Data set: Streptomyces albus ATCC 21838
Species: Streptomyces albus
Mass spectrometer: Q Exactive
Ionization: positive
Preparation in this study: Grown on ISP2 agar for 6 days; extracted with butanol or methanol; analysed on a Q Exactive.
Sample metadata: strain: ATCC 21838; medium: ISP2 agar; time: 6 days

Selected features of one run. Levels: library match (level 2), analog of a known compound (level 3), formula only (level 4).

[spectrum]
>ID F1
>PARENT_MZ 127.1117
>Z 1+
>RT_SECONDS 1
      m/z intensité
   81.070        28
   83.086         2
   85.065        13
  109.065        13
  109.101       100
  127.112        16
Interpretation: Ion formula C8H15O+; adduct and structure open. (p = 1.00).
Annotated peaks: 81.070 C6H9+; 85.065 C5H9O+; 109.101 C8H13+; 127.112 C8H15O+ (precursor)

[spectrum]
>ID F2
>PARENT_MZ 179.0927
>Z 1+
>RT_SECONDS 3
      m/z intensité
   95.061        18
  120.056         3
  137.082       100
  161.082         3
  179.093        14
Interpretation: Ion formula C8H11N4O+; adduct and structure open. (p = 1.00).
Annotated peaks: 95.061 C5H7N2+; 137.082 C6H9N4+; 179.093 C8H11N4O+ (precursor)

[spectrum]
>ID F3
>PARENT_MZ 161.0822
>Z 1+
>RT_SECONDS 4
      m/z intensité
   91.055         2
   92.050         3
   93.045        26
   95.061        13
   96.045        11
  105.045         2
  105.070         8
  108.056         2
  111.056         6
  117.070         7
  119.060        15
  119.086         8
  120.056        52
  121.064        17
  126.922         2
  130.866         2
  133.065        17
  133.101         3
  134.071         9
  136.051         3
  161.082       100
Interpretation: Ion formula C8H9N4+; adduct and structure open. (p = 1.00).
Annotated peaks: 92.050 C6H6N+; 93.045 C5H5N2+; 95.061 C5H7N2+; 119.060 C7H7N2+; 120.056 C6H6N3+; 121.064 C6H7N3+•; 134.071 C7H8N3+; 161.082 C8H9N4+ (precursor)

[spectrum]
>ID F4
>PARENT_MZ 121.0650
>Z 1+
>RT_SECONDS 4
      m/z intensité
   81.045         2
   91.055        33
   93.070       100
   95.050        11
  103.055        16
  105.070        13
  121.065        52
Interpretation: Ion formula C8H9O+; adduct and structure open. Likely class: Benzene and substituted derivatives. (p = 1.00).
Annotated peaks: 91.055 C7H7+; 93.070 C7H9+; 95.050 C6H7O+; 103.055 C8H7+; 121.065 C8H9O+ (precursor)

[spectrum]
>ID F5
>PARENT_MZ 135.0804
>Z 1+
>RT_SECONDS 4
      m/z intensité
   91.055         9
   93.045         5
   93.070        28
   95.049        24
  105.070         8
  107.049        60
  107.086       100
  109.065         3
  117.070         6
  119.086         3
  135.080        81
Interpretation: Ion formula C9H11O+; adduct and structure open. (p = 1.00).
Annotated peaks: 91.055 C7H7+; 93.070 C7H9+; 95.049 C6H7O+; 105.070 C8H9+; 107.049 C7H7O+; 107.086 C8H11+; 117.070 C9H9+; 135.080 C9H11O+ (precursor)

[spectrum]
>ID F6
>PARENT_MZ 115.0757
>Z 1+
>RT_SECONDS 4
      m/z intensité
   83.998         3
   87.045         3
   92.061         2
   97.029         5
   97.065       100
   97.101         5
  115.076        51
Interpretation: C6H11O2+; most likely C6H10O2 as [M+H]+. No structure assigned. (p = 0.94).
Annotated peaks: 97.065 C6H9O+; 115.076 C6H11O2+ (precursor)
Structure candidates for C6H10O2 [M+H]+, most likely first: 3-hexenoic acid, CCC=CCC(=O)O: 0.19; 5-Hexanolide, CC1CCCC(=O)O1: 0.06; Hexane-2,5-dione, CC(=O)CCC(C)=O: 0.06; 4-Methyl-2-pentenoic acid, CC(C)C=CC(=O)O: 0.05; Cyclopentanecarboxylic acid, O=C(O)C1CCCC1: 0.04; none of these: 0.60

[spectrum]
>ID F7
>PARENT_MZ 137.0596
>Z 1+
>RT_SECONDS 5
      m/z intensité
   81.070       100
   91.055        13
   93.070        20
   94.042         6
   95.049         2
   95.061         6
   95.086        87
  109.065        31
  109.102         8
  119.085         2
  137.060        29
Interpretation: Ion formula C8H9O2+; adduct and structure open. (p = 1.00).
Annotated peaks: 81.070 C6H9+; 91.055 C7H7+; 93.070 C7H9+; 109.065 C7H9O+; 137.060 C8H9O2+ (precursor)

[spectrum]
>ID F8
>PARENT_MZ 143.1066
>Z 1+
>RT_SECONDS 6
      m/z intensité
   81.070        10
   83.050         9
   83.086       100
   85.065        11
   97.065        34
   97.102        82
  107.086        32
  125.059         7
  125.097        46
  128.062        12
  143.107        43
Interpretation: C8H15O2+; most likely C8H14O2 as [M+H]+. No structure assigned. Likely class: Lactones. (p = 0.91).
Annotated peaks: 81.070 C6H9+; 83.050 C5H7O+; 83.086 C6H11+; 85.065 C5H9O+; 97.065 C6H9O+; 97.102 C7H13+; 107.086 C8H11+; 125.097 C8H13O+; 143.107 C8H15O2+ (precursor)
Structure candidates for C8H14O2 [M+H]+, most likely first: CCCC1CCCC(=O)O1: 0.38; gamma-Octanolactone, CCCCC1CCC(=O)O1: 0.12; none of these: 0.50

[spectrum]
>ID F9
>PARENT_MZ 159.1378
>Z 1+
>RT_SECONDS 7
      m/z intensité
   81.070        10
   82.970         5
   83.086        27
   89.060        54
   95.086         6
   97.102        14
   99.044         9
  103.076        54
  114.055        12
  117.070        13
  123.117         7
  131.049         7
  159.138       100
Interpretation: C9H19O2+; most likely C9H18O2 as [M+H]+. No structure assigned. Likely class: Fatty Acyls. (p = 0.98).
Annotated peaks: 81.070 C6H9+; 83.086 C6H11+; 95.086 C7H11+; 97.102 C7H13+; 103.076 C5H11O2+; 123.117 C9H15+; 159.138 C9H19O2+ (precursor)
Structure candidates for C9H18O2 [M+H]+, most likely first: Perlargonic acid, CCCCCCCCC(=O)O: 0.30; 7-methyloctanoic acid, CC(C)CCCCCC(=O)O: 0.10; 4-Methyl-octanoic Acid, CCCCC(C)CCC(=O)O: 0.05; 6-methyloctanoic acid, CCC(C)CCCCC(=O)O: 0.05; none of these: 0.50

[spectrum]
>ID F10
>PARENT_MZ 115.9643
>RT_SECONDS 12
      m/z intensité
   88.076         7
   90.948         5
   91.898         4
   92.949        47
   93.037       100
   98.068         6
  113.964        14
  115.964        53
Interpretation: No confident match or formula.

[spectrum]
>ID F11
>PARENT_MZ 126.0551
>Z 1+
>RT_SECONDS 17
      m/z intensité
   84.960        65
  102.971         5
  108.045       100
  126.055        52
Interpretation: C6H8NO2+; most likely C6H7NO2 as [M+H]+. No structure assigned. Likely class: Phenols. (p = 0.94).
Annotated peaks: 108.045 C6H6NO+; 126.055 C6H8NO2+ (precursor)
Structure candidates for C6H7NO2 [M+H]+, most likely first: 4-aminobenzene-1,3-diol, Nc1ccc(O)cc1O: 0.15; 4-Aminocatechol, Nc1ccc(O)c(O)c1: 0.12; 3-aminobenzene-1,2-diol, Nc1cccc(O)c1O: 0.07; 2-aminobenzene-1,3-diol, Nc1c(O)cccc1O: 0.05; aminohydroquinone, Nc1cc(O)ccc1O: 0.04; none of these: 0.57

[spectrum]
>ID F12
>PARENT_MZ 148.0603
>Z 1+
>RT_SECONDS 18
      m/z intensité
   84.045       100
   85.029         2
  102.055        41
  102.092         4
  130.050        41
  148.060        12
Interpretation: [M+H]+ of C5H9NO4: glutamic acid, NC(CCC(=O)O)C(=O)O. Likely class: Carboxylic acids and derivatives. (p = 0.93).
Annotated peaks: 84.045 C4H6NO+; 102.055 C4H8NO2+; 130.050 C5H8NO3+; 148.060 C5H10NO4+ (precursor)
Structure candidates for C5H9NO4 [M+H]+, most likely first: glutamic acid, NC(CCC(=O)O)C(=O)O: 0.93; none of these: 0.07

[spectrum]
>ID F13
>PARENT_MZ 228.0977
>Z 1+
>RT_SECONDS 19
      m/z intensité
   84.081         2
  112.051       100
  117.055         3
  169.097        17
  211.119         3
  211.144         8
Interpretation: C9H14N3O4+; most likely C9H13N3O4 as [M+H]+. No structure assigned. (p = 0.98).
Annotated peaks: 112.051 C4H6N3O+; 169.097 C8H13N2O2+
Structure candidates for C9H13N3O4 [M+H]+, most likely first: Deoxycytidine, N=c1ccn(C2CC(O)C(CO)O2)c(O)n1: 0.44; O=c1nccc(NC2CC(O)C(CO)O2)[nH]1: 0.05; none of these: 0.51

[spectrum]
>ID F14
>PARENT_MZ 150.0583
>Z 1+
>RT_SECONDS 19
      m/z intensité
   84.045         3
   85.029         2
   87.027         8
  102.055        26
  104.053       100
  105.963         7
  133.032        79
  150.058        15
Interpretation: [M+H]+ of C5H11NO2S: Methionine, CSCCC(N)C(=O)O. Likely class: Carboxylic acids and derivatives. (p = 0.91).
Annotated peaks: 87.027 C4H7S+; 102.055 C4H8NO2+; 104.053 C4H10NS+; 133.032 C5H9O2S+; 150.058 C5H12NO2S+ (precursor)
Structure candidates for C5H11NO2S [M+H]+, most likely first: Methionine, CSCCC(N)C(=O)O: 0.91; none of these: 0.09

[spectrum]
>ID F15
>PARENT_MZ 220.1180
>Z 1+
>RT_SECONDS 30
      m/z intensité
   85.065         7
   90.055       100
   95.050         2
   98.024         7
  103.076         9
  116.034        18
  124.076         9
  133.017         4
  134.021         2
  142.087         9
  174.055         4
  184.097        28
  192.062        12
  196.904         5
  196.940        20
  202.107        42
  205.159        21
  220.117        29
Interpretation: Tentative: pantothenic acid (C9H17NO5, [M+H]+), C(O)(C(=O)NCCC(=O)O)C(C)(C)CO, or a close isomer. Belongs to Organic oxygen compounds > Organooxygen compounds.
Annotated peaks: 85.065 C5H9O+; 90.055 C3H8NO2+; 95.050 C6H7O+; 98.024 C4H4NO2+; 103.076 C5H11O2+; 116.034 C4H6NO3+; 124.076 C7H10NO+; 142.087 C7H12NO2+; 184.097 C9H14NO3+; 202.107 C9H16NO4+; 220.117 C9H18NO5+ (precursor)

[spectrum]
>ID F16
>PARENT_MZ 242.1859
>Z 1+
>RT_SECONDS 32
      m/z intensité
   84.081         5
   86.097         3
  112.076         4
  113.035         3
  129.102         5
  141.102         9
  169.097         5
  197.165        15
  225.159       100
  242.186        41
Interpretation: C12H24N3O2+; most likely C12H23N3O2 as [M+H]+. No structure assigned. (p = 0.74).
Annotated peaks: 84.081 C5H10N+; 112.076 C6H10NO+; 129.102 C6H13N2O+; 141.102 C7H13N2O+; 169.097 C8H13N2O2+; 197.165 C11H21N2O+; 225.159 C12H21N2O2+; 242.186 C12H24N3O2+ (precursor)
Structure candidates for C12H23N3O2 [M+H]+, most likely first: 3-(4-aminobutyl)-6-(2-methylpropyl)piperazine-2,5-dione, CC(C)CC1NC(=O)C(CCCCN)NC1=O: 0.40; 3-(4-aminobutyl)-6-[(2S)-butan-2-yl]piperazine-2,5-dione, CCC(C)C1NC(=O)C(CCCCN)NC1=O (in silico): 0.10; none of these: 0.50

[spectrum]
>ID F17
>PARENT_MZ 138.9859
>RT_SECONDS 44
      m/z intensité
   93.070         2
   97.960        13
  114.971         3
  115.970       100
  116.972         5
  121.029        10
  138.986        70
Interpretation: Not annotated.

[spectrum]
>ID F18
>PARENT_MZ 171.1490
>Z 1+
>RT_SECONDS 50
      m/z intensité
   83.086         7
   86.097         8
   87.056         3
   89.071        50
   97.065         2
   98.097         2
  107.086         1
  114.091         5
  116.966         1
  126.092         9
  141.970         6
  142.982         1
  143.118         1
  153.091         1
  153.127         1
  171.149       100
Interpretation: C9H19N2O+; most likely C9H18N2O as [M+H]+. No structure assigned. (p = 0.94).
Annotated peaks: 83.086 C6H11+; 86.097 C5H12N+; 87.056 C3H7N2O+; 89.071 C3H9N2O+; 114.091 C6H12NO+; 126.092 C7H12NO+; 171.149 C9H19N2O+ (precursor)
Structure candidates for C9H18N2O [M+H]+, most likely first: 3-Cyclohexyl-1,1-dimethylurea, CN(C)C(=O)NC1CCCCC1: 0.13; 2-amino-N-cyclohexylpropanamide, CC(N)C(=O)NC1CCCCC1: 0.04; none of these: 0.83
